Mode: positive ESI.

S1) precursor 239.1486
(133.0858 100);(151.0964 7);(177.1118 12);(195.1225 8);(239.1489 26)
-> [M+H]+ of C10H22O6: pentaethylene glycol, OCCOCCOCCOCCOCCO. Likely class: Organooxygen compounds. Elutes at 2.5 min.
Assigned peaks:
  239.1489 C10H23O6+ (precursor)
  195.1225 C8H19O5+ loss of C2H4O
  177.1118 C8H17O4+ loss of C2H6O2
  151.0964 C6H15O4+ loss of C4H8O2
  133.0858 C6H13O3+
Ranked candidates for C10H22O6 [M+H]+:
  pentaethylene glycol, OCCOCCOCCOCCOCCO 93%
  none of these 7%

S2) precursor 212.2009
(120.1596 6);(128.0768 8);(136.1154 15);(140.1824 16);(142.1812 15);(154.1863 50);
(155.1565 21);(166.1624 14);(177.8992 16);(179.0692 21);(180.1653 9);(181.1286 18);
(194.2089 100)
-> Not annotated. Elutes at 3.3 min.

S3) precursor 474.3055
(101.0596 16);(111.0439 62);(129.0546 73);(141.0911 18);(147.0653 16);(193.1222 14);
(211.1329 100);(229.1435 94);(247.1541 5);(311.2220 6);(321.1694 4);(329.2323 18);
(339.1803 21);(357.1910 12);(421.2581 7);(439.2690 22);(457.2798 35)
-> The ion is C24H44NO8+. Elutes at 4.9 min.
Assigned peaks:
  457.2798 C24H41O8+ loss of NH3
  439.2690 C24H39O7+ loss of H2O + NH3
  421.2581 C24H37O6+ loss of 2 H2O + NH3
  357.1910 C18H29O7+
  329.2323 C18H33O5+
  311.2220 C18H31O4+
  247.1541 C12H23O5+
  229.1435 C12H21O4+
  211.1329 C12H19O3+
  193.1222 C12H17O2+
  147.0653 C6H11O4+
  141.0911 C8H13O2+
  129.0546 C6H9O3+
  111.0439 C6H7O2+
  101.0596 C5H9O2+

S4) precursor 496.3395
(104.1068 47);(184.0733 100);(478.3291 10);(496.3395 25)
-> Lipid: LPC 16:0 (C24H50NO7P, [M+H]+). Elutes at 7.7 min.
Assigned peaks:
  496.3395 C24H51NO7P+ (precursor)
  478.3291 C24H49NO6P+ loss of H2O
  184.0733 C5H15NO4P+
  104.1068 C5H14NO+

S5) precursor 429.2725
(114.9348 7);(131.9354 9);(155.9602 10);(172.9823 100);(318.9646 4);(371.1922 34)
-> Not annotated. Elutes at 9.2 min.

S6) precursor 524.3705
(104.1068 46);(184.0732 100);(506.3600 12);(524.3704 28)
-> lysophosphatidylcholine; LPC 18:0; C26H54NO7P; [M+H]+. Branching and the place of the chain on the backbone are not determined. Elutes at 9.2 min.
Assigned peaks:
  524.3704 C26H55NO7P+ (precursor)
  506.3600 C26H53NO6P+ loss of H2O
  184.0732 C5H15NO4P+
  104.1068 C5H14NO+

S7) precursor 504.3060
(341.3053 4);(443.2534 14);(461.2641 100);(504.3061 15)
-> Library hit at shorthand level: LPE 18:0 | C23H48NO7P | [M+Na]+. Elutes at 9.4 min.
Assigned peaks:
  504.3061 C23H48NNaO7P+ (precursor)
  461.2641 C21H43NaO7P+ loss of C2H5N
  443.2534 C21H41NaO6P+ loss of C2H7NO
  341.3053 C21H41O3+

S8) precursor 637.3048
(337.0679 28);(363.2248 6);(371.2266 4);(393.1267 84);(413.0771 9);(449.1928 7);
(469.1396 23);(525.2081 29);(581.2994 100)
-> Not annotated. Elutes at 9.6 min.

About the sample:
Source: Homo sapiens
Acquired on: LTQ Orbitrap Velos
This injection: method: positive ion mode lipidomics, LC-MS/MS; material: cultured cells (lipid extract); strain: Huh7 cell line; treatment: Zika virus infection; time: 24 h post infection
Study: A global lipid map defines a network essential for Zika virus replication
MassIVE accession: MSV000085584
